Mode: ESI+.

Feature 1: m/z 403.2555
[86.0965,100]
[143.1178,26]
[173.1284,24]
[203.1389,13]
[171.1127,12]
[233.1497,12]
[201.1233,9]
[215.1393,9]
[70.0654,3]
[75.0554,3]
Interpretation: C18H35N4O6+; most likely C18H34N4O6 as [M+H]+. No structure assigned. Elutes at 2.5 min.
Peaks:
  233.1497 = C10H21N2O4+ (loss of C8H14N2O2)
  215.1393 = C10H19N2O3+ (loss of C8H16N2O3)
  203.1389 = C9H19N2O3+
  201.1233 = C9H17N2O3+
  173.1284 = C8H17N2O2+
  171.1127 = C8H15N2O2+
  143.1178 = C7H15N2O+
  86.0965 = C5H12N+

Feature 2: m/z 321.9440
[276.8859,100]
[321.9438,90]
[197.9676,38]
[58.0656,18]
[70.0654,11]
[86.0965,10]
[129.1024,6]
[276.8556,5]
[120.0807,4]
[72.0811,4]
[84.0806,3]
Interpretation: C10H14Br2NO+; most likely C10H13Br2NO as [M+H]+. No structure assigned. Elutes at 2.2 min.
Peaks:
  321.9438 = C10H14Br2NO+ (precursor)
  276.8859 = C8H7Br2O+ (loss of C2H7N)
  197.9676 = C8H7BrO+•
  120.0807 = C8H10N+
  86.0965 = C5H12N+
  70.0654 = C4H8N+
  58.0656 = C3H8N+
Structure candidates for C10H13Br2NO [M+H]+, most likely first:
  2,6-dibromo-4-[2-(dimethylamino)ethyl]phenol, CN(C)CCc1cc(Br)c(O)c(Br)c1 (31%)
  something else (69%)

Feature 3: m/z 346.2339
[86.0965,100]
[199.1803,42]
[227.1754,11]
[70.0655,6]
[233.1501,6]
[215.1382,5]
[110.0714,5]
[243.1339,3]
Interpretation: C16H32N3O5+; most likely C16H31N3O5 as [M+H]+. No structure assigned. Elutes at 2.0 min.
Peaks:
  233.1501 = C10H21N2O4+ (loss of C6H11NO)
  227.1754 = C12H23N2O2+ (loss of C4H9NO3)
  215.1382 = C10H19N2O3+ (loss of C6H13NO2)
  199.1803 = C11H23N2O+ (loss of C5H9NO4)
  110.0714 = C5H8N3+
  86.0965 = C5H12N+
  70.0655 = C4H8N+

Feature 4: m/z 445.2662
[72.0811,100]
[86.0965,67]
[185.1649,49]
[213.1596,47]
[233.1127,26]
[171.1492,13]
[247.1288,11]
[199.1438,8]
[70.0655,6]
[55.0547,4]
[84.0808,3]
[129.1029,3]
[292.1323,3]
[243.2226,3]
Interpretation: C20H37N4O7+; most likely C20H36N4O7 as [M+H]+. No structure assigned. Elutes at 2.2 min.
Peaks:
  247.1288 = C10H19N2O5+ (loss of C10H18N2O2)
  233.1127 = C9H17N2O5+
  213.1596 = C11H21N2O2+
  199.1438 = C10H19N2O2+
  185.1649 = C10H21N2O+
  171.1492 = C9H19N2O+
  86.0965 = C5H12N+
  72.0811 = C4H10N+
  70.0655 = C4H8N+
Structure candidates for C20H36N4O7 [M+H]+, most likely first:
  CC(C)CC(N)C(=O)NC(C(=O)NC(C(=O)NC(CC(=O)O)C(=O)O)C(C)C)C(C)C (in silico) (9%)
  CC(C)CC(NC(=O)C(N)C(C)C)C(=O)NC(C(=O)NC(CC(=O)O)C(=O)O)C(C)C (in silico) (4%)
  something else (87%)

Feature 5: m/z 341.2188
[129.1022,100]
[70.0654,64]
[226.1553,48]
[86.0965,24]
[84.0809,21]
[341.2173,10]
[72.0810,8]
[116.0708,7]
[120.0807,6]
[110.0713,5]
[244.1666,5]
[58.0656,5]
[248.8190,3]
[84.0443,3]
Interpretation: [M+H]+ of C16H28N4O4: prolylprolyllysine, NCCCCC(NC(=O)C1CCCN1C(=O)C1CCCN1)C(=O)O, or an isomer much like it. Likely class: Polypeptides. Elutes at 2.3 min.
Peaks:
  341.2173 = C16H29N4O4+ (precursor)
  226.1553 = C11H20N3O2+ (loss of C5H9NO2)
  129.1022 = C6H13N2O+
  120.0807 = C8H10N+
  116.0708 = C5H10NO2+
  110.0713 = C5H8N3+
  86.0965 = C5H12N+
  84.0809 = C5H10N+
  72.0810 = C4H10N+
  70.0654 = C4H8N+
  58.0656 = C3H8N+

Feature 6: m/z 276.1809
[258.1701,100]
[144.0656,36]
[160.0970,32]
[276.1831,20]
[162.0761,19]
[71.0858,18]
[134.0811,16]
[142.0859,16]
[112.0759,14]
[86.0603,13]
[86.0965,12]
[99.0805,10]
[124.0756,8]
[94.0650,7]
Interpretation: C13H26NO5+; most likely C13H25NO5 as [M+H]+. No structure assigned. Elutes at 2.2 min.
Peaks:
  276.1831 = C13H26NO5+ (precursor)
  258.1701 = C13H24NO4+ (loss of H2O)
  162.0761 = C6H12NO4+ (loss of C7H14O)
  160.0970 = C7H14NO3+ (loss of C6H12O2)
  144.0656 = C6H10NO3+ (loss of C7H16O2)
  142.0859 = C7H12NO2+ (loss of C6H14O3)
  134.0811 = C5H12NO3+ (loss of C8H14O2)
  124.0756 = C7H10NO+ (loss of C6H16O4)
  112.0759 = C6H10NO+ (loss of C7H16O4)
  99.0805 = C6H11O+ (loss of C7H15NO4)
  94.0650 = C6H8N+ (loss of C7H18O5)
  86.0965 = C5H12N+ (loss of C8H14O5)
  86.0603 = C4H8NO+ (loss of C9H18O4)
  71.0858 = C5H11+

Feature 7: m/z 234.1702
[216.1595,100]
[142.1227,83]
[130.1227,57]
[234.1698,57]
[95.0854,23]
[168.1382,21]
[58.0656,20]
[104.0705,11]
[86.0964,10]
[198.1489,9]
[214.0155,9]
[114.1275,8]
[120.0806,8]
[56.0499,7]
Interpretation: C11H24NO4+; most likely C11H23NO4 as [M+H]+. No structure assigned. Elutes at 2.4 min.
Peaks:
  234.1698 = C11H24NO4+ (precursor)
  216.1595 = C11H22NO3+ (loss of H2O)
  198.1489 = C11H20NO2+ (loss of 2 H2O)
  168.1382 = C10H18NO+ (loss of CH6O3)
  142.1227 = C8H16NO+ (loss of C3H8O3)
  130.1227 = C7H16NO+ (loss of C4H8O3)
  120.0806 = C8H10N+ (loss of C3H14O4)
  114.1275 = C7H16N+ (loss of C4H8O4)
  104.0705 = C4H10NO2+ (loss of C7H14O2)
  95.0854 = C7H11+ (loss of C4H13NO4)
  86.0964 = C5H12N+ (loss of C6H12O4)
  58.0656 = C3H8N+ (loss of C8H16O4)
  56.0499 = C3H6N+ (loss of C8H18O4)
Structure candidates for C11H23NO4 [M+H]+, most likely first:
  CCCCCC(O)C1NC(CO)C(O)C1O (19%)
  Sinbaglustat, CCCCCN1CC(O)C(O)C(O)C1CO (7%)
  something else (74%)

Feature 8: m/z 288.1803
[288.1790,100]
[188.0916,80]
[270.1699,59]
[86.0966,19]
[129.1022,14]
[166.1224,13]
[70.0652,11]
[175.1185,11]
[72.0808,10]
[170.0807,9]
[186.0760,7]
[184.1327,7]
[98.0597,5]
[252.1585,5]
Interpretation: The ion is C14H26NO5+. Elutes at 2.2 min.
Peaks:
  288.1790 = C14H26NO5+ (precursor)
  270.1699 = C14H24NO4+ (loss of H2O)
  252.1585 = C14H22NO3+ (loss of 2 H2O)
  188.0916 = C8H14NO4+ (loss of C6H12O)
  186.0760 = C8H12NO4+ (loss of C6H14O)
  184.1327 = C10H18NO2+ (loss of C4H8O3)
  170.0807 = C8H12NO3+ (loss of C6H14O2)
  166.1224 = C10H16NO+ (loss of C4H10O4)
  98.0597 = C5H8NO+ (loss of C9H18O4)
  86.0966 = C5H12N+
  72.0808 = C4H10N+
  70.0652 = C4H8N+

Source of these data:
Source given for the study: environmental samples
MS platform: Q Exactive
Study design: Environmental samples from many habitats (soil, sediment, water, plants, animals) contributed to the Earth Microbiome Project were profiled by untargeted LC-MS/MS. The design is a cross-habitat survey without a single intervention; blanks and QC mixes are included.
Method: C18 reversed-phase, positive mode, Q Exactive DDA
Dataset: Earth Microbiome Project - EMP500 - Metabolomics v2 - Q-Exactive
